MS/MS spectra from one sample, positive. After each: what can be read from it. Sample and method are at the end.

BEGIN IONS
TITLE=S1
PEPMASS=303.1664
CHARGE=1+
286.1400 6 C12H20N3O5+ (NH3 lost)
285.1556 8 C12H21N4O4+ (H2O lost)
269.1128 10
240.1342 15 C11H18N3O3+ (CH5NO2 lost)
227.1025 6 C10H15N2O4+ (C2H8N2O lost)
223.1076 21 C11H15N2O3+ (CH8N2O2 lost)
213.1597 9 C11H21N2O2+ (CH2N2O3 lost)
189.1236 25 C8H17N2O3+
185.1652 22 C10H21N2O+
172.0716 15 C6H10N3O3+
155.0453 8 C6H7N2O3+
147.1129 8 C6H15N2O2+
144.0770 12 C5H10N3O2+
143.1182 18 C7H15N2O+
132.1021 17 C6H14NO2+
130.0864 14 C6H12NO2+
128.1072 7 C7H14NO+
127.0504 22 C5H7N2O2+
115.0503 6 C4H7N2O2+
111.1169 6 C8H15+
110.0239 9 C5H4NO2+
90.9766 10
88.0393 8 C3H6NO2+
87.0999 10
87.0554 12 C3H7N2O+
86.0965 100 C5H12N+
84.0809 18 C5H10N+
72.0810 19 C4H10N+
END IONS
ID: C12H23N4O5+; most likely C12H22N4O5 as [M+H]+. No structure assigned. (p = 0.98). It comes off at 0.8 min.
Candidates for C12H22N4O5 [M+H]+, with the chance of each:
  Asn-Gly-Ile, CCC(C)C(NC(=O)CNC(=O)C(N)CC(N)=O)C(=O)O, p=0.11
  Asn-Gly-Leu, CC(C)CC(NC(=O)CNC(=O)C(N)CC(N)=O)C(=O)O, p=0.06
  none of these, p=0.83

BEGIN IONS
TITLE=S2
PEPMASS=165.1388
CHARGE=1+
165.1387 5 C10H17N2+ (precursor)
149.1155 12
148.1123 100 C10H14N+ (NH3 lost)
140.0345 2
120.0810 47 C8H10N+ (C2H7N lost)
102.9703 2
96.0807 3
84.9598 19
84.0809 14 C5H10N+ (C5H7N lost)
82.0652 3
END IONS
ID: Ion formula C10H17N2+; adduct and structure open. (p = 1.00). It comes off at 0.8 min.

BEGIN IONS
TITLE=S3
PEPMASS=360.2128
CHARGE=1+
262.1481 2
261.1445 16 C11H21N2O5+ (C5H9NO lost)
243.1342 3
214.1635 3
213.1599 35 C11H21N2O2+
199.1810 2
186.1686 9
185.1651 82 C10H21N2O+
148.0606 21 C5H10NO4+
130.0501 3
116.0707 5 C5H10NO2+
87.0998 7
86.0965 100 C5H12N+
84.0445 3
73.0844 2
72.0810 65 C4H10N+
70.0654 3
55.0547 3
END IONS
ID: C16H30N3O6+; most likely C16H29N3O6 as [M+H]+. No structure assigned. Class: Polypeptides. (p = 0.96). It comes off at 0.8 min.
Candidates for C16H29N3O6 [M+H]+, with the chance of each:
  Ile-Val-Glu, CCC(C)C(N)C(=O)NC(C(=O)NC(CCC(=O)O)C(=O)O)C(C)C, p=0.48
  Leu-Val-Glu, CC(C)CC(N)C(=O)NC(C(=O)NC(CCC(=O)O)C(=O)O)C(C)C, p=0.06
  Val-Ile-Glu, CCC(C)C(NC(=O)C(N)C(C)C)C(=O)NC(CCC(=O)O)C(=O)O, p=0.04
  none of these, p=0.42

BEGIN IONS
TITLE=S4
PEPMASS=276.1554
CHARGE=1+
276.1555 9 C11H22N3O5+ (precursor)
258.1443 7 C11H20N3O4+ (H2O lost)
241.0819 5
232.0947 17
213.9234 5
189.1236 42 C8H17N2O3+ (C3H5NO2 lost)
163.0337 5
158.1004 5
157.0971 4 C7H13N2O2+
145.0610 48 C5H9N2O3+
143.1180 25 C7H15N2O+
132.1021 67 C6H14NO2+
130.1058 17
129.1025 28 C6H13N2O+
117.0660 29 C4H9N2O2+
116.0707 11 C5H10NO2+
114.0373 14
89.0710 5 C3H9N2O+
87.0997 8
86.0965 100 C5H12N+
84.0809 6 C5H10N+
84.0445 13 C4H6NO+
83.0604 5 C4H7N2+
74.0602 5 C3H8NO+
73.0844 6
72.0811 14 C4H10N+
70.0655 6 C4H8N+
60.0448 42 C2H6NO+
END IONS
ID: C11H22N3O5+; most likely C11H21N3O5 as [M+H]+. No structure assigned. (p = 0.96). It comes off at 0.8 min.
Candidates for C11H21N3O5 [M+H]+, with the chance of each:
  Ser-Gly-Leu, CC(C)CC(NC(=O)CNC(=O)C(N)CO)C(=O)O, p=0.45
  Ser-Gly-Ile, CCC(C)C(NC(=O)CNC(=O)C(N)CO)C(=O)O, p=0.05
  none of these, p=0.50

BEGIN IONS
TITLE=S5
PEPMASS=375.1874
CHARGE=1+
357.1767 3
294.1441 4
286.1394 5 C12H20N3O5+ (C3H7NO2 lost)
258.1447 5 C11H20N3O4+
244.0928 7 C9H14N3O5+
243.1339 3
242.1499 3
226.0821 5 C9H12N3O4+
213.1231 3
203.1391 5 C9H19N2O3+
198.0878 2
197.1290 3
183.1129 3
173.0558 8 C6H9N2O4+
145.0609 5 C5H9N2O3+
143.1180 2
134.0814 3
133.0609 12 C4H9N2O3+
132.1022 6 C6H14NO2+
116.0707 2
110.0715 2
88.0393 6 C3H6NO2+
87.0998 5
86.0965 100 C5H12N+
84.0807 2
84.0445 5 C4H6NO+
72.0810 13 C4H10N+
70.0653 7 C4H8N+
END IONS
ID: C15H27N4O7+; most likely C15H26N4O7 as [M+H]+. No structure assigned. (p = 0.96). It comes off at 0.8 min.

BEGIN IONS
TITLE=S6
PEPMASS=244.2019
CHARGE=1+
244.2019 75 C12H26N3O2+ (precursor)
227.1754 5 C12H23N2O2+ (NH3 lost)
227.1024 4
222.9719 4
199.9831 4
176.9668 34
174.9714 4
171.1493 7 C9H19N2O+ (C3H7NO lost)
158.9563 12
156.1021 5 C8H14NO2+ (C4H12N2 lost)
155.1180 4
132.1216 4
131.1181 67 C6H15N2O+
129.1388 6 C7H17N2+
129.1024 5 C6H13N2O+
128.9637 4
128.1071 53 C7H14NO+
126.0916 9 C7H12NO+
116.0707 6 C5H10NO2+
114.0914 17 C6H12NO+
112.1121 4
100.0757 7 C5H10NO+
89.1073 45 C4H13N2+
86.0965 60 C5H12N+
84.0809 20 C5H10N+
73.0844 4
72.0810 100 C4H10N+
70.0654 4 C4H8N+
END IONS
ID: Ion formula C12H26N3O2+; adduct and structure open. Class: Carboxylic acids and derivatives. (p = 1.00). It comes off at 0.9 min.

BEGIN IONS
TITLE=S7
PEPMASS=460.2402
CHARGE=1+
288.1548 4 C12H22N3O5+
261.1269 3
260.1239 20 C10H18N3O5+
260.0877 3
242.1133 5 C10H16N3O4+
232.1737 3
231.1702 60 C11H23N2O3+
229.1545 5 C11H21N2O3+
203.0666 4 C7H11N2O5+
201.1236 10 C9H17N2O3+
185.1647 6 C10H21N2O+
185.0923 8 C8H13N2O3+
174.0955 6
173.1286 25 C8H17N2O2+
173.0922 100 C7H13N2O3+
157.0971 8 C7H13N2O2+
143.1180 2
132.1022 6 C6H14NO2+
118.0863 2
116.0706 7 C5H10NO2+
86.0964 67 C5H12N+
72.0810 48 C4H10N+
71.0688 2
70.0654 36 C4H8N+
60.0448 5 C2H6NO+
END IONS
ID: C19H34N5O8+; most likely C19H33N5O8 as [M+H]+. No structure assigned. Class: Polypeptides. (p = 0.94). It comes off at 0.9 min.

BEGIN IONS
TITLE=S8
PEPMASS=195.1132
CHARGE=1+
195.1132 100 C10H15N2O2+ (precursor)
172.9776 1
153.9487 1
149.9615 1
135.0443 1
133.0862 2
131.9511 1
126.9721 1
125.9643 1
120.0810 1
109.9588 3
98.0600 10 C5H8NO+ (C5H7NO lost)
89.0597 7
83.9299 1
73.0286 1
71.0687 2
70.0654 40 C4H8N+
END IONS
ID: C10H15N2O2+; most likely C10H14N2O2 as [M+H]+. No structure assigned. Class: Carboxylic acids and derivatives. (p = 0.94). It comes off at 0.9 min.
Candidates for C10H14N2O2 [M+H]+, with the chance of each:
  O=C1C2CCCN2C(=O)C2CCCN12, p=0.50
  C=CCC1NC(=O)C2CCCN2C1=O, p=0.04
  O=C1NC2(CCC2)C(=O)N2CCCC12, p=0.03
  none of these, p=0.43

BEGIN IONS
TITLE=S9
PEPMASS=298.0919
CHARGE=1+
264.0861 19
246.0761 13
239.1024 10
236.0919 11 C12H14NO4+ (CH2O3 lost)
233.8657 4
222.0758 25 C11H12NO4+ (C2H4O3 lost)
221.0919 15
211.1703 4
194.0813 17 C10H12NO3+
181.1338 6
178.0863 11 C10H12NO2+
165.0546 23 C9H9O3+
159.9559 4
148.1120 6 C10H14N+
134.0450 100 C4H8NO4+
133.0862 7
130.0869 4 C6H12NO2+
124.0477 6
123.0442 66 C7H7O2+
120.0808 14 C8H10N+
116.0344 24 C4H6NO3+
89.0597 11 C4H9O2+
88.0393 39 C3H6NO2+
87.0440 15 C4H7O2+
86.0964 14 C5H12N+
84.0809 4 C5H10N+
74.0239 13 C2H4NO2+
70.0654 22 C4H8N+
END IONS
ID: Ion formula C13H16NO7+; adduct and structure open. (p = 1.00). It comes off at 0.9 min.

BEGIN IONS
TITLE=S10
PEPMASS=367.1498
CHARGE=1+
350.1426 12
349.1392 45 C17H21N2O6+ (H2O lost)
332.1123 36 C17H18NO6+ (H2O + NH3 lost)
276.1225 24 C15H18NO4+ (C2H5NO3 lost)
258.1124 20 C15H16NO3+
251.1501 35
249.1229 16 C13H17N2O3+
230.1009 12
229.0971 100 C13H13N2O2+
223.1553 31
221.1284 51 C12H17N2O2+
218.0659 14 C8H12NO6+
191.1183 12 C11H15N2O+
188.0708 84 C11H10NO2+
183.0921 9 C12H11N2+
178.1336 10
168.0806 12 C12H10N+
156.0808 18 C11H10N+
146.0603 35 C9H8NO+
144.0811 30 C10H10N+
132.0809 11 C9H10N+
130.0653 19 C9H8N+
120.0809 43 C8H10N+
110.0714 33
86.0965 12 C5H12N+
85.0285 12 C4H5O2+
72.0810 11 C4H10N+
70.0654 12 C4H8N+
END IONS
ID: C17H23N2O7+; most likely C17H22N2O7 as [M+H]+. No structure assigned. (p = 0.97). It comes off at 0.9 min.
Candidates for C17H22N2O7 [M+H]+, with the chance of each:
  1-beta-D-Glucopyranosyl-L-tryptophan, NC(Cc1cn(C2OC(CO)C(O)C(O)C2O)c2ccccc12)C(=O)O, p=0.09
  Tryptophan 2-C-mannoside, NC(Cc1c(C2OC(CO)C(O)C(O)C2O)[nH]c2ccccc12)C(=O)O, p=0.06
  none of these, p=0.85

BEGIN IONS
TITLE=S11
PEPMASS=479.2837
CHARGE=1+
388.9825 2
301.1532 2
269.1490 2
252.1401 11
251.1365 100 C11H20N2NaO3+
212.7986 3
154.0841 16 C6H13NNaO2+
138.0526 11 C5H9NNaO2+
120.0809 2
70.0654 3
END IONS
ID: Ion formula C22H40N4NaO6+; adduct and structure open. (p = 0.97). It comes off at 1.0 min.

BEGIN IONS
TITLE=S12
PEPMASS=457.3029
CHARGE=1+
326.7484 3
253.1648 4
230.1583 9
230.1134 5 C9H16N3O4+
229.1546 72 C11H21N2O3+
204.2444 3
203.1026 8 C8H15N2O4+
193.8706 3
175.8543 3
173.9695 3
165.9162 3
121.9831 3
117.0739 3
116.0707 100 C5H10NO2+
86.0964 38 C5H12N+
72.0810 6 C4H10N+
70.0654 10 C4H8N+
64.9086 2
60.9211 3
END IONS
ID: Ion formula C22H41N4O6+; adduct and structure open. Class: Carboxylic acids and derivatives. (p = 0.99). It comes off at 1.0 min.

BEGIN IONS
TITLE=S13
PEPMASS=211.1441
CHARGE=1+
211.1443 5 C11H19N2O2+ (precursor)
195.1227 4
194.1180 10 C11H16NO2+ (NH3 lost)
193.1338 5 C11H17N2O+ (H2O lost)
176.1265 10
176.1072 3
175.1231 81 C11H15N2+ (2 H2O lost)
166.1226 3
149.1156 10
148.1122 100 C10H14N+ (CH5NO2 lost)
138.0916 3
124.0760 5 C7H10NO+ (C4H9NO lost)
89.0597 6
88.0757 4 C4H10NO+
87.0440 2
86.0965 3
86.0602 2
84.0809 7 C5H10N+
70.0655 5 C4H8N+
END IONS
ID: Ion formula C11H19N2O2+; adduct and structure open. (p = 0.99). It comes off at 1.0 min.

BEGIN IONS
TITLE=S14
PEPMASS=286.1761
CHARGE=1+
286.1758 6 C13H24N3O4+ (precursor)
269.0948 4
264.8724 4
263.2471 4
263.2326 4
229.1549 21 C11H21N2O3+ (C2H3NO lost)
226.8949 6
174.0372 4
173.0918 20 C7H13N2O3+
171.1495 6 C9H19N2O+
156.0850 7
155.0817 53 C7H11N2O2+
144.0812 5 C10H10N+
143.1183 9 C7H15N2O+
140.9648 4
130.0654 4
128.0903 9
127.0867 100 C6H11N2O+
116.0707 26 C5H10NO2+
102.9654 3
100.0758 5 C5H10NO+
91.8920 5
86.0964 33 C5H12N+
84.0809 6 C5H10N+
72.0812 11 C4H10N+
71.0688 4
70.0654 81 C4H8N+
63.8860 4
END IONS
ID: C13H24N3O4+; most likely C13H23N3O4 as [M+H]+. No structure assigned. (p = 0.96). It comes off at 1.0 min.
Candidates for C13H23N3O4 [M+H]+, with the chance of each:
  Gly-Pro-Ile, CCC(C)C(NC(=O)C1CCCN1C(=O)CN)C(=O)O, p=0.15
  Gly-Pro-Leu, CC(C)CC(NC(=O)C1CCCN1C(=O)CN)C(=O)O, p=0.10
  none of these, p=0.75

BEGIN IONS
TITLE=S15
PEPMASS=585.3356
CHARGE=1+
585.3354 15 C25H45N8O8+ (precursor)
372.2065 22
371.2037 90 C15H27N6O5+
353.1917 7 C14H29N2O8+
330.1495 6
299.2192 27 C13H27N6O2+
282.1928 13 C13H24N5O2+
273.2032 7 C11H25N6O2+
256.1775 11 C11H22N5O2+
239.1506 8 C11H19N4O2+
238.9076 7
228.1815 13 C10H22N5O+
215.1395 12 C10H19N2O3+
212.1586 7
211.1556 56 C10H19N4O+
210.2239 6
193.0035 6
169.1338 21 C9H17N2O+
157.1084 19 C6H13N4O+
140.0820 10 C6H10N3O+
112.0871 40 C5H10N3+
91.8907 5
87.0761 5
71.0494 7 C4H7O+
70.0654 100 C4H8N+
60.0561 20
53.0803 4
END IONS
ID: C25H45N8O8+; most likely C25H44N8O8 as [M+H]+. No structure assigned. Class: Polypeptides. (p = 0.91). It comes off at 1.1 min.
Candidates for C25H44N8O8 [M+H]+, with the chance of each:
  CC(C)C(NC(=O)C1CCCN1C(=O)C(CC(=O)O)NC(=O)C(NC(=O)C(N)CCCNC(=N)N)C(C)C)C(=O)O (in silico), p=0.16
  none of these, p=0.84

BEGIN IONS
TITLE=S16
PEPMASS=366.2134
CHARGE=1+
366.2129 6 C17H28N5O4+ (precursor)
332.1133 2
252.1540 15
251.1502 100 C12H19N4O2+
234.1234 3
229.1547 5 C11H21N2O3+
229.0972 6
224.1590 7
223.1553 83 C11H19N4O+
206.1290 6 C11H16N3O+
188.0710 5 C11H10NO2+
179.1373 3
178.1340 25 C10H16N3+
166.0614 3
146.0601 2
144.0809 3
138.0665 11 C6H8N3O+
116.0708 8 C5H10NO2+
111.0748 4
110.0714 75 C5H8N3+
86.0965 10 C5H12N+
70.0655 3
END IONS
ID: C17H28N5O4+; most likely C17H27N5O4 as [M+H]+. No structure assigned. Class: Carboxylic acids and derivatives. (p = 0.99). It comes off at 1.1 min.
Candidates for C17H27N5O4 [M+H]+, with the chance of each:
  CC(C)CC(NC(=O)C(N)Cc1cnc[nH]1)C(=O)N1CCCC1C(=O)O, p=0.44
  CCC(C)C(NC(=O)C(N)Cc1cnc[nH]1)C(=O)N1CCCC1C(=O)O, p=0.16
  none of these, p=0.40

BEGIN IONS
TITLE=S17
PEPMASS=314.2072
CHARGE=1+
314.2068 20 C15H28N3O4+ (precursor)
305.1385 16
287.1283 12
271.9646 3
243.1125 12
216.1425 12
215.1390 100 C10H19N2O3+ (C5H9NO lost)
197.1288 15 C10H17N2O2+
171.1492 3
169.1336 12 C9H17N2O+
163.8199 2
116.0707 14 C5H10NO2+
113.1473 3
87.9982 2
86.0965 6 C5H12N+
84.9110 2
84.0809 4 C5H10N+
72.0810 48 C4H10N+
71.0687 3
70.9579 2
70.0654 80 C4H8N+
60.9279 3
END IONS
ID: C15H28N3O4+; most likely C15H27N3O4 as [M+H]+. No structure assigned. (p = 0.96). It comes off at 1.1 min.
Candidates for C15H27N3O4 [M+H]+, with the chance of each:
  Val-Pro-Val, CC(C)C(N)C(=O)N1CCCC1C(=O)NC(C(=O)O)C(C)C, p=0.22
  Pro-Val-Val, CC(C)C(NC(=O)C(NC(=O)C1CCCN1)C(C)C)C(=O)O, p=0.08
  Val-Val-Pro, CC(C)C(N)C(=O)NC(C(=O)N1CCCC1C(=O)O)C(C)C, p=0.06
  none of these, p=0.64

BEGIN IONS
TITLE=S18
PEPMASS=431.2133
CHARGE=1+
407.8881 3
393.8906 3
347.7939 3
244.2483 3
229.1187 5 C10H17N2O4+
224.1744 2
204.1062 11
203.1029 100 C8H15N2O4+
201.1237 19 C9H17N2O3+
185.0930 3
183.1129 4 C9H15N2O2+
168.1647 2
164.9956 3
160.1503 2
141.1673 3
132.1021 3
129.1024 3
124.9644 2
109.0576 3
90.9766 3
89.0598 4
86.0964 15 C5H12N+
72.0810 4 C4H10N+
71.0688 4
70.0654 77 C4H8N+
64.8883 2
54.9300 2
END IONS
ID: C18H31N4O8+; most likely C18H30N4O8 as [M+H]+. No structure assigned. Class: Polypeptides. (p = 0.98). It comes off at 1.2 min.
Candidates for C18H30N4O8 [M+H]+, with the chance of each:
  CCC(C)C(NC(=O)C(N)CC(=O)O)C(=O)N1CCCC1C(=O)NC(CO)C(=O)O (in silico), p=0.11
  CC(C)CC(NC(=O)C(N)CC(=O)O)C(=O)N1CCCC1C(=O)NC(CO)C(=O)O (in silico), p=0.06
  none of these, p=0.83

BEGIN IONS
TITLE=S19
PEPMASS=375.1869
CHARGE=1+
282.1447 5 C13H20N3O4+ (C2H7NO3 lost)
262.1395 5 C10H20N3O5+
261.1234 4
254.1497 17 C12H20N3O3+
240.0975 7 C10H14N3O4+
233.1284 4 C13H17N2O2+
213.1235 8 C10H17N2O3+
212.1029 4 C9H14N3O3+
201.1234 4 C9H17N2O3+
189.1234 5 C8H17N2O3+
187.0713 4
183.0768 5 C8H11N2O3+
175.1078 14 C7H15N2O3+
173.1288 7 C8H17N2O2+
169.0605 6 C7H9N2O3+
145.0610 10 C5H9N2O3+
136.0760 8 C8H10NO+
129.1023 8 C6H13N2O+
118.0863 10 C5H12NO2+
117.0660 5 C4H9N2O2+
114.0550 4 C5H8NO2+
87.0998 4
86.0965 100 C5H12N+
86.0600 4
72.0811 16 C4H10N+
70.0653 11 C4H8N+
69.0701 4
60.0448 20 C2H6NO+
END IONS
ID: C15H27N4O7+; most likely C15H26N4O7 as [M+H]+. No structure assigned. (p = 0.93). It comes off at 1.3 min.

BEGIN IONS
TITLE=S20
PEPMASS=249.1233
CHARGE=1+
249.1234 9 C13H17N2O3+ (precursor)
233.1002 13
232.0968 100 C13H14NO3+ (NH3 lost)
231.1127 31 C13H15N2O2+ (H2O lost)
226.9229 4
215.0895 11
214.0864 46 C13H12NO2+ (H2O + NH3 lost)
208.9440 4
196.0761 8 C13H10NO+ (2 H2O + NH3 lost)
188.0709 14 C11H10NO2+ (C2H7NO lost)
186.0916 4 C12H12NO+ (CH5NO2 lost)
184.0608 5
173.0792 5
172.0757 42 C11H10NO+ (C2H7NO2 lost)
168.0807 18 C12H10N+ (CH7NO3 lost)
159.0996 7
158.0964 62 C11H12N+ (C2H5NO3 lost)
154.0652 4 C11H8N+ (C2H9NO3 lost)
150.0585 5
145.0844 4
144.0810 31 C10H10N+
138.0528 4
133.0320 4
130.0653 6 C9H8N+
104.0529 14
101.0235 4
86.0964 5 C5H12N+
56.0499 6 C3H6N+
END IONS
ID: Ion formula C13H17N2O3+; adduct and structure open. (p = 1.00). It comes off at 1.4 min.

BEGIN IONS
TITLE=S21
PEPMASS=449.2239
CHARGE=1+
411.3692 5
408.8774 5
318.1297 11 C12H20N3O7+
300.1191 33 C12H18N3O6+
261.1446 12 C11H21N2O5+
244.1374 11
243.1339 100 C11H19N2O4+
231.0968 10 C9H15N2O5+
213.0872 9 C9H13N2O4+
203.1031 10 C8H15N2O4+
198.1323 6
197.1288 34 C10H17N2O2+
189.0872 20 C7H13N2O4+
175.0342 6 C5H7N2O5+
172.0800 8
171.0764 87 C7H11N2O3+
161.0919 25 C6H13N2O3+
143.0818 33 C6H11N2O2+
141.0662 7 C6H9N2O2+
132.1022 32 C6H14NO2+
126.0327 5
116.0707 42 C5H10NO2+
102.0550 71 C4H8NO2+
98.0602 11 C5H8NO+
91.8903 8
86.0965 27 C5H12N+
84.0445 24 C4H6NO+
60.0448 18 C2H6NO+
END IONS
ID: C18H33N4O9+; most likely C18H32N4O9 as [M+H]+. No structure assigned. (p = 0.93). It comes off at 1.4 min.
Candidates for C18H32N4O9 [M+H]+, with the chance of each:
  CC(C)CC(NC(=O)C(CCC(=O)O)NC(=O)C(NC(=O)C(N)CO)C(C)O)C(=O)O (in silico), p=0.12
  CCC(C)C(NC(=O)C(CCC(=O)O)NC(=O)C(NC(=O)C(N)CO)C(C)O)C(=O)O (in silico), p=0.03
  none of these, p=0.85

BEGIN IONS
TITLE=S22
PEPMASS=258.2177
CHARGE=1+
258.2176 71 C13H28N3O2+ (precursor)
240.2070 5 C13H26N3O+ (H2O lost)
216.9505 3
216.2071 3
156.1021 8 C8H14NO2+
144.0810 3
129.1106 2
128.1072 33 C7H14NO+
104.1263 2
103.1230 44 C5H15N2+
87.0998 5
86.0965 100 C5H12N+
END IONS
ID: C13H28N3O2+; most likely C13H27N3O2 as [M+H]+. No structure assigned. Class: Carboxylic acids and derivatives. (p = 0.98). It comes off at 1.4 min.
Candidates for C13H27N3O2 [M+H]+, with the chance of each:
  CC(=O)NC(CC(C)C)C(=O)NCCCCCN (in silico), p=0.10
  CCC(C)C(NC(C)=O)C(=O)NCCCCCN (in silico), p=0.08
  none of these, p=0.82

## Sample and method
Species: Homo sapiens
MS platform: Q Exactive
Study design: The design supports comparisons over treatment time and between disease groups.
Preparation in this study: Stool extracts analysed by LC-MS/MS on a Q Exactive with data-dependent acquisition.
Sample metadata: material: feces; time: week 2; clinical group: ulcerative colitis
Title: Untargeted Metabolomics Samples UCSD
